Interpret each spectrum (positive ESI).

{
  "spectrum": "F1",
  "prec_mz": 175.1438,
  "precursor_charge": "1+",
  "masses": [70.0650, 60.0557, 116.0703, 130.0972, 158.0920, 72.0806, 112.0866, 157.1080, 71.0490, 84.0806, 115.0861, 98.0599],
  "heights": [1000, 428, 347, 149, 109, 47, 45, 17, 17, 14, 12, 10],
  "ion": ["C4H8N+ (C4H11NO2 lost)", "", "C5H10NO2+ (C3H9N lost)", "", "", "C4H10N+ (C4H9NO2 lost)", "", "", "", "", "", ""]
}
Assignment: The ion is C8H19N2O2+. Class: Carboxylic acids and derivatives. RT 14 s.

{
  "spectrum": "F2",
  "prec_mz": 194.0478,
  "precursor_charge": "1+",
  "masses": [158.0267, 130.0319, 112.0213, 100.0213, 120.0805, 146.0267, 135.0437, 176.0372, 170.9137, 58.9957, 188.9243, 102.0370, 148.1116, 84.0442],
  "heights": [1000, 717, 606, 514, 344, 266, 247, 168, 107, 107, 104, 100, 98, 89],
  "ion": ["C6H8NO2S+ (2 H2O lost)", "C5H8NOS+ (CH2O2 + H2O lost)", "C5H6NS+ (CH6O4 lost)", "C4H6NS+ (C2H6O4 lost)", "", "C5H8NO2S+ (CH4O2 lost)", "", "C6H10NO3S+ (H2O lost)", "", "C2H3S+ (C4H9NO4 lost)", "", "C4H8NS+ (C2H4O4 lost)", "", "C4H6NO+ (C2H6O3S lost)"]
}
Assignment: Likely formula C6H11NO4S ([M+H]+, ion C6H12NO4S+). Class: Carboxylic acids and derivatives. RT 44 s.
Ranked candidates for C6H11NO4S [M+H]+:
2-(1,2-dihydroxyethyl)-1,3-thiazolidine-4-carboxylic acid, O=C(O)C1CSC(C(O)CO)N1 (16%)
not listed (84%)

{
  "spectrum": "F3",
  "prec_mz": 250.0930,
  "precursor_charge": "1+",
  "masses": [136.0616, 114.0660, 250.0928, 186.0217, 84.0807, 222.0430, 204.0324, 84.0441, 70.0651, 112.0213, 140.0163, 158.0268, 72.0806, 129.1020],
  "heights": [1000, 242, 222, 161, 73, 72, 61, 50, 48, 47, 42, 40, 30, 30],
  "ion": ["C5H6N5+ (C5H6O3 lost)", "C4H8N3O+ (C6H4N2O2 lost)", "C10H12N5O3+ precursor", "", "", "", "", "C4H6NO+ (C6H6N4O2 lost)", "C4H8N+ (C6H4N4O3 lost)", "", "", "", "", ""]
}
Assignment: The ion is C10H12N5O3+. Another ion of the same compound would help confirm this. RT 49 s.

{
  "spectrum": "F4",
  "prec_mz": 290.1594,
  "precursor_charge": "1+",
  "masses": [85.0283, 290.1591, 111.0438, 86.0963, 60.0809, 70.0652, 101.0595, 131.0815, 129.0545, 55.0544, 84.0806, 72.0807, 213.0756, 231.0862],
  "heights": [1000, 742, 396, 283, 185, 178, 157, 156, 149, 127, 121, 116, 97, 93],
  "ion": ["C4H5O2+", "C13H24NO6+ precursor", "C6H7O2+ (C7H17NO4 lost)", "C5H12N+", "C3H10N+", "C4H8N+", "C5H9O2+ (C8H15NO4 lost)", "", "C6H9O3+ (C7H15NO3 lost)", "C4H7+", "C5H10N+", "C4H10N+", "C10H13O5+ (C3H11NO lost)", "C10H15O6+ (C3H9N lost)"]
}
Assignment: Level 3: CAR 6:1;O2 | C13H23NO6 | [M+H]+. RT 58 s.

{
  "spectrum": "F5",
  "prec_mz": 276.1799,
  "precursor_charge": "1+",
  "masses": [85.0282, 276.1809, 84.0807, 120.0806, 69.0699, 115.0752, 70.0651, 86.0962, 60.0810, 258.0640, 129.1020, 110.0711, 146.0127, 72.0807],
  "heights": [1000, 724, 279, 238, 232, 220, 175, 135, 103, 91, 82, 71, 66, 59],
  "ion": ["C4H5O2+ (C9H21NO3 lost)", "C13H26NO5+ precursor", "C5H10N+ (C8H16O5 lost)", "C8H10N+ (C5H16O5 lost)", "C5H9+", "C6H11O2+ (C7H15NO3 lost)", "C4H8N+", "C5H12N+ (C8H14O5 lost)", "C3H10N+", "", "", "", "", "C4H10N+"]
}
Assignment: acylcarnitine; CAR 6:0;O; C13H25NO5; [M+H]+. The places of the oxygens and of any double bond are not determined. RT 64 s.

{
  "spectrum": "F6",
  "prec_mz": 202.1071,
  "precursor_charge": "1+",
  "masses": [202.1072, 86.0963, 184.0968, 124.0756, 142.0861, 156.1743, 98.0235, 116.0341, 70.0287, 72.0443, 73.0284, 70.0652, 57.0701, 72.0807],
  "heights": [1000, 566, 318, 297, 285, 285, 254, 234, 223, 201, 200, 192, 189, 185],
  "ion": ["C9H16NO4+ precursor", "C5H12N+ (C4H4O4 lost)", "C9H14NO3+ (H2O lost)", "C7H10NO+ (C2H6O3 lost)", "C7H12NO2+ (C2H4O2 lost)", "", "C4H4NO2+ (C5H12O2 lost)", "C4H6NO3+ (C5H10O lost)", "C3H4NO+ (C6H12O3 lost)", "C3H6NO+ (C6H10O3 lost)", "C3H5O2+ (C6H11NO2 lost)", "C4H8N+ (C5H8O4 lost)", "C4H9+ (C5H7NO4 lost)", "C4H10N+ (C5H6O4 lost)"]
}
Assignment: The ion is C9H16NO4+. RT 79 s.

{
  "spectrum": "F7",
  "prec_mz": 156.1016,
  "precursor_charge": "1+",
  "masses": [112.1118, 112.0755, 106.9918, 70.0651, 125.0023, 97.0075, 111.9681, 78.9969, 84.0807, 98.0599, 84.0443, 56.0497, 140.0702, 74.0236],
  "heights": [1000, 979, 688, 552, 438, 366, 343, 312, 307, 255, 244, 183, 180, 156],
  "ion": ["C7H14N+ (CO2 lost)", "C6H10NO+ (C2H4O lost)", "", "C4H8N+ (C4H6O2 lost)", "", "", "", "", "C5H10N+ (C3H4O2 lost)", "C5H8NO+ (C3H6O lost)", "C4H6NO+ (C4H8O lost)", "C3H6N+ (C5H8O2 lost)", "C7H10NO2+ (CH4 lost)", "C2H4NO2+ (C6H10 lost)"]
}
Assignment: The ion is C8H14NO2+. RT 86 s.
Ranked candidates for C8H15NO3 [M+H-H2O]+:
CC(=O)CC(C)NC(C)C(=O)O (5%)
N-acetyl-l-leucine, CC(=O)NC(CC(C)C)C(=O)O (5%)
not listed (90%)

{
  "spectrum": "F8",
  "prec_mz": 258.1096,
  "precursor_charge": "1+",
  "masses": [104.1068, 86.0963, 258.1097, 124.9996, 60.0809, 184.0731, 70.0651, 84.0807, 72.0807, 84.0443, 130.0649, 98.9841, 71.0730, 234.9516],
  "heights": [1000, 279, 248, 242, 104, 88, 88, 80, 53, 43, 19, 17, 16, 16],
  "ion": ["C5H14NO+ (C3H7O5P lost)", "C5H12N+ (C3H9O6P lost)", "C8H21NO6P+ precursor", "C2H6O4P+ (C6H15NO2 lost)", "C3H10N+ (C5H11O6P lost)", "C5H15NO4P+ (C3H6O2 lost)", "", "", "", "", "", "H4O4P+ (C8H17NO2 lost)", "", ""]
}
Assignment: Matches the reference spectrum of Glycero-3-phosphocholine. Formula C8H20NO6P, ion [M+H]+, structure C[N+](C)(C)CCOP(=O)([O-])OCC(O)CO. Regioisomers cannot be ruled out by MS2. Compound class: Lipids and lipid-like molecules > Glycerophospholipids. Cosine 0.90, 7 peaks. RT 106 s.

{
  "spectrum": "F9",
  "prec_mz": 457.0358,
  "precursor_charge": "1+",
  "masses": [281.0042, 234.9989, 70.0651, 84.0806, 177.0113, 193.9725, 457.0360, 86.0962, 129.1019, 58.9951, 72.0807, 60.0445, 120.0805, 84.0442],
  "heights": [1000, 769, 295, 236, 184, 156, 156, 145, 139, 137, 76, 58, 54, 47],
  "ion": ["C11H9N2O3S2+ (C6H8O6 lost)", "", "C4H8N+", "C5H10N+", "C8H5N2OS+", "", "C17H17N2O9S2+ precursor", "", "", "C2H3S+", "C4H10N+", "C2H6NO+", "C8H10N+", "C4H6NO+"]
}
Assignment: Likely formula C17H16N2O9S2 ([M+H]+, ion C17H17N2O9S2+). Class: Carboxylic acids and derivatives. RT 141 s.
Ranked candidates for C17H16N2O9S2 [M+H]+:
O=C(O)C1CSC(c2nc3ccc(OC4OC(C(=O)O)C(O)C(O)C4O)cc3s2)=N1 (30%)
O=C(OC1OC(C(=O)O)C(O)C(O)C1O)C1CSC(c2nc3ccc(O)cc3s2)=N1 (in silico) (9%)
O=COC1OC(Oc2ccc3nc(C4=NC(C(=O)O)CS4)sc3c2)C(O)C(O)C1O (6%)
not listed (55%)

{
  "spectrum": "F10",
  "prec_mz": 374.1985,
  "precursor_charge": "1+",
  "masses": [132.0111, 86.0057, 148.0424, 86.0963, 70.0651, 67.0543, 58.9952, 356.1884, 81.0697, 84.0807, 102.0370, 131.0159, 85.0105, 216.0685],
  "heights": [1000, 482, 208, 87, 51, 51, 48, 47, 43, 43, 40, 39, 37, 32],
  "ion": ["C4H6NO2S+", "C3H4NS+", "C5H10NO2S+", "C5H12N+", "C4H8N+", "C5H7+", "C2H3S+", "C18H30NO4S+ (H2O lost)", "C6H9+", "C5H10N+", "", "", "", ""]
}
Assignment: Tentative composition C18H32NO5S+. RT 150 s.

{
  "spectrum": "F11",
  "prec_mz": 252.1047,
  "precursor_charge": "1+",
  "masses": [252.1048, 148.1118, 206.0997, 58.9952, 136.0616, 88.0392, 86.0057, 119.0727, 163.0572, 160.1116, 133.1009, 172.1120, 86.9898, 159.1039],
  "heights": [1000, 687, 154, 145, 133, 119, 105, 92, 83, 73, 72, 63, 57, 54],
  "ion": ["C13H18NO2S+ precursor", "C10H14N+ (C3H4O2S lost)", "C12H16NS+ (CH2O2 lost)", "C2H3S+ (C11H15NO2 lost)", "", "C3H6NO2+ (C10H12S lost)", "C3H4NS+ (C10H14O2 lost)", "C8H9N+•", "C10H11S+ (C3H7NO2 lost)", "C11H14N+ (C2H4O2S lost)", "C10H13+ (C3H5NO2S lost)", "C12H14N+ (CH4O2S lost)", "C3H3OS+ (C10H15NO lost)", ""]
}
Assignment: Likely formula C13H17NO2S ([M+H]+, ion C13H18NO2S+). Class: Carboxylic acids and derivatives. RT 154 s.
Ranked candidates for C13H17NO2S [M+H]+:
CCCc1ccc(C2NC(C(=O)O)CS2)cc1 (in silico) (21%)
not listed (79%)

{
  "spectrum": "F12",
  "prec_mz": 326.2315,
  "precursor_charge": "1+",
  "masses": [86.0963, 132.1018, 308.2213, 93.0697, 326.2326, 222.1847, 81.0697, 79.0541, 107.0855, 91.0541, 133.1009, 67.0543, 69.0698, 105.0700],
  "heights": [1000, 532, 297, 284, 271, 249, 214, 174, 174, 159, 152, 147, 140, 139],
  "ion": ["C5H12N+", "C6H14NO2+ (C12H18O2 lost)", "C18H30NO3+ (H2O lost)", "C7H9+", "C18H32NO4+ precursor", "C14H24NO+ (C4H8O3 lost)", "C6H9+", "C6H7+", "C8H11+", "C7H7+", "C10H13+ (C8H19NO4 lost)", "C5H7+", "C5H9+", "C8H9+"]
}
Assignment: The ion is C18H32NO4+. Class: Carboxylic acids and derivatives. RT 160 s.
Ranked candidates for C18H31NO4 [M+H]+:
N-<9,10-dihydrojasmonoyl>-(S)-isoleucine, CCCCCC1C(=O)CCC1CC(=O)NC(C(=O)O)C(C)CC (21%)
not listed (79%)

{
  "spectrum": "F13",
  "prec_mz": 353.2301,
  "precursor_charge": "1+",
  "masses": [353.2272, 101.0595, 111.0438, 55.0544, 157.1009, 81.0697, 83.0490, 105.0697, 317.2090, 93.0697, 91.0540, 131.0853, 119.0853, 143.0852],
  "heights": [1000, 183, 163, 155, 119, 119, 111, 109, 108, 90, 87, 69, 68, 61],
  "ion": ["", "C5H9O2+", "C6H7O2+", "C4H7+", "C12H13+ (C8H20O5 lost)", "C6H9+", "C5H7O+", "C8H9+", "", "C7H9+", "C7H7+", "C10H11+", "C9H11+", "C11H11+"]
}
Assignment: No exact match. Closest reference: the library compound, CCC=CCC(O)C=CC1C(O)CC2OC(=CCCCC(=O)O)CC21 ([M+H]+ 351.2166), shifted by +2.0157 (+H2). Likely C20H32O5, observed as [M+H]+. Treat the relationship as a lead only. RT 161 s.

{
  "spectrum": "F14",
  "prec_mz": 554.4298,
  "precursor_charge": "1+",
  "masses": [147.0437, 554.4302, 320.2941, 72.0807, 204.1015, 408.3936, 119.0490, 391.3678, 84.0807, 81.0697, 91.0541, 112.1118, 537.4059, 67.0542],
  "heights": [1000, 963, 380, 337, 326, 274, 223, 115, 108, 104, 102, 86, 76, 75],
  "ion": ["C9H7O2+", "C34H56N3O3+ precursor", "C21H38NO+", "C4H10N+", "C12H14NO2+", "C25H50N3O+ (C9H6O2 lost)", "C8H7O+", "C25H47N2O+ (C9H9NO2 lost)", "C5H10N+", "C6H9+", "C7H7+", "C7H14N+", "C34H53N2O3+ (NH3 lost)", "C5H7+"]
}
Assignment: The ion is best explained as C34H56N3O3+. RT 170 s.

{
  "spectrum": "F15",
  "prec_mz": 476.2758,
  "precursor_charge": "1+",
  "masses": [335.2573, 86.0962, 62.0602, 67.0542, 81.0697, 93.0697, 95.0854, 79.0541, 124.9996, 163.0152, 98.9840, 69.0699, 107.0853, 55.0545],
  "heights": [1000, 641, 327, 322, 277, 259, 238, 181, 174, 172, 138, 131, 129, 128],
  "ion": ["C21H35O3+ (C2H8NO4P lost)", "C5H12N+", "C2H8NO+", "C5H7+", "C6H9+", "C7H9+", "C7H11+", "C6H7+", "C2H6O4P+", "C5H8O4P+", "H4O4P+", "C5H9+", "C8H11+", "C4H7+"]
}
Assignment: The ion is C23H43NO7P+. Class: Glycerophospholipids. RT 171 s.

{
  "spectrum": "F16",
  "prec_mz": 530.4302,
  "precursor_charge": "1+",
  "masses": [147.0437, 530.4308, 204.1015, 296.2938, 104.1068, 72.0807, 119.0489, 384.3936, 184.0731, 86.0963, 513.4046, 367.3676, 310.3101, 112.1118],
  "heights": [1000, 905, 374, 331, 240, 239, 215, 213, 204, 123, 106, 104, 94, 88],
  "ion": ["C9H7O2+", "C32H56N3O3+ precursor", "C12H14NO2+", "C19H38NO+", "C5H14NO+", "C4H10N+", "C8H7O+", "C23H50N3O+ (C9H6O2 lost)", "", "C5H12N+", "C32H53N2O3+ (NH3 lost)", "C23H47N2O+ (C9H9NO2 lost)", "C20H40NO+", "C7H14N+"]
}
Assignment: Likely formula C32H55N3O3 ([M+H]+, ion C32H56N3O3+). RT 172 s.
Ranked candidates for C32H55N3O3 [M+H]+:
CCCCCCCCCCCCCCCC(=O)NCCCCN(CCCN)C(=O)C=Cc1ccc(O)cc1 (in silico) (12%)
not listed (88%)

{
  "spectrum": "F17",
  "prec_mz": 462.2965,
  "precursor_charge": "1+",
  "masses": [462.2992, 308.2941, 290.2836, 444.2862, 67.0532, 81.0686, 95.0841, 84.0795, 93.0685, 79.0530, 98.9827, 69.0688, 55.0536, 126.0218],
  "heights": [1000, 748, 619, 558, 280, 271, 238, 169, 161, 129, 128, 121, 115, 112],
  "ion": ["C23H45NO6P+ precursor", "C20H38NO+ (C3H7O5P lost)", "C20H36N+ (C3H9O6P lost)", "C23H43NO5P+ (H2O lost)", "C5H7+", "", "", "", "", "", "", "C5H9+", "C4H7+", ""]
}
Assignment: The ion is C23H45NO6P+. Another ion of the same compound would help confirm this. RT 175 s.

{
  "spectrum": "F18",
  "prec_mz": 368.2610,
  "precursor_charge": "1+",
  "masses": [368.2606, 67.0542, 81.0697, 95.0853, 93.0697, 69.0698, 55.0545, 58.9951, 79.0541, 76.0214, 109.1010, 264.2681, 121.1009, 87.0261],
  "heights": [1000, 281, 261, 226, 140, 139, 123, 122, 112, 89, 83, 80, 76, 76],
  "ion": ["C21H38NO2S+ precursor", "C5H7+", "C6H9+", "C7H11+", "C7H9+", "C5H9+", "C4H7+", "C2H3S+", "C6H7+", "C2H6NS+", "C8H13+", "C18H34N+ (C3H4O2S lost)", "C9H13+", "C4H7S+"]
}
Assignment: Likely formula C21H37NO2S ([M+H]+, ion C21H38NO2S+). Class: Carboxylic acids and derivatives. RT 185 s.
Ranked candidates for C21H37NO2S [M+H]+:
CCCCCC=CCC=CCCCCCCCC1NC(C(=O)O)CS1 (in silico) (22%)
not listed (78%)

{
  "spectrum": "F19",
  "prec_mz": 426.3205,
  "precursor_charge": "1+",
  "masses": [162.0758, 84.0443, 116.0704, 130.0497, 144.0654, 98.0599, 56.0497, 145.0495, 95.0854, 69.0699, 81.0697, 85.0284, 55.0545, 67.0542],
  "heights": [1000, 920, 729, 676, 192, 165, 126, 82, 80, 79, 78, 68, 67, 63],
  "ion": ["C6H12NO4+", "C4H6NO+", "C5H10NO2+", "C5H8NO3+", "C6H10NO3+", "C5H8NO+", "", "C6H9O4+", "C7H11+", "", "C6H9+", "", "", ""]
}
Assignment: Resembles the [M+H]+ spectrum of aminoadipic-acid-C14:0 (CCCCCCCCCCCCCC(=O)NC(CCCC(=O)O)C(=O)O, m/z 372.2744); the precursor differs by +C4H6. So [M+H]+ of C24H43NO5. Treat the relationship as a lead only. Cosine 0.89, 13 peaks. RT 194 s.

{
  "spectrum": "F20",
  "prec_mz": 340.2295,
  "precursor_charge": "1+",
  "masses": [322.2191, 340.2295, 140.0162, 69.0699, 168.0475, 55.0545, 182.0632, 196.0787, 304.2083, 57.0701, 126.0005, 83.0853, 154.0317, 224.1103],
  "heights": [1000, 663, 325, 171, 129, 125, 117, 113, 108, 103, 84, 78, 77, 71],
  "ion": ["C19H32NOS+ (H2O lost)", "C19H34NO2S+ precursor", "C6H6NOS+", "C5H9+", "C8H10NOS+ (C11H24O lost)", "C4H7+", "C9H12NOS+ (C10H22O lost)", "C10H14NOS+ (C9H20O lost)", "C19H30NS+ (2 H2O lost)", "C4H9+", "C5H4NOS+", "C6H11+", "C7H8NOS+ (C12H26O lost)", "C12H18NOS+ (C7H16O lost)"]
}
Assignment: Likely formula C19H33NO2S ([M+H]+, ion C19H34NO2S+). Class: Azoles. RT 205 s.

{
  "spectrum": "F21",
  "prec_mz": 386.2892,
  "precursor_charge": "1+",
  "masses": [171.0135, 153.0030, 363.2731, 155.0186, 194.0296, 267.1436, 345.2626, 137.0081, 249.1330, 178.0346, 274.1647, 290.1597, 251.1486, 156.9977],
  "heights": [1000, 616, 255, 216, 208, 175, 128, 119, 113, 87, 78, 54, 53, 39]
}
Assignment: Not annotated. RT 206 s.

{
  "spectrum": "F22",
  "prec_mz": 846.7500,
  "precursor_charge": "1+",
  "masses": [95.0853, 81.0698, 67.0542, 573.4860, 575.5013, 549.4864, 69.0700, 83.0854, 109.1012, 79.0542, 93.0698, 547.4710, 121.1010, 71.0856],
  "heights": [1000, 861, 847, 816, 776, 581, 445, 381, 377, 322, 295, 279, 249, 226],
  "ion": ["C7H11+", "C6H9+", "C5H7+", "C37H65O4+", "C37H67O4+", "C35H65O4+", "C5H9+", "C6H11+", "C8H13+", "C6H7+", "C7H9+", "C35H63O4+", "C9H13+", "C5H11+"]
}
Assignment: [M+NH4]+ of TG 50:3, C53H96O6 (rule-based lipid annotation). RT 292 s.

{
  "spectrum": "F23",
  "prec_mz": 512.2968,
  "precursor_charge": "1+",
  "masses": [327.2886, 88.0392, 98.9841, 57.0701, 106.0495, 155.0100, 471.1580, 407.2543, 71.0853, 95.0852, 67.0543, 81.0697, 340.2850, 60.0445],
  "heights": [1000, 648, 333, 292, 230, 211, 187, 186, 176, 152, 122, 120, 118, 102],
  "ion": ["C20H39O3+ (C3H8NO6P lost)", "C3H6NO2+", "H4O4P+", "C4H9+", "C3H8NO3+", "C3H8O5P+", "", "C20H40O6P+ (C3H7NO3 lost)", "C5H11+", "C7H11+", "C5H7+", "C6H9+", "C20H38NO3+ (C3H9O6P lost)", "C2H6NO+"]
}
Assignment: [M+H]+ of LPS 17:0, C23H46NO9P. RT 351 s.

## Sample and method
Source: Mus musculus
Mass spectrometer: Q Exactive
Preparation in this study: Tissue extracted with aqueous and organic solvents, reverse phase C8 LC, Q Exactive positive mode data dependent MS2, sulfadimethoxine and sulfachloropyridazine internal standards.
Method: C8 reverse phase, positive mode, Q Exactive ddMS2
Material: small intestine tissue
Distance from anus: 25 cm
Health: healthy
Time: 89 days post infection
Setting: jejunum
Treatment: uninfected control
Study: Mice GIMap Small-Intestine Positive
Repository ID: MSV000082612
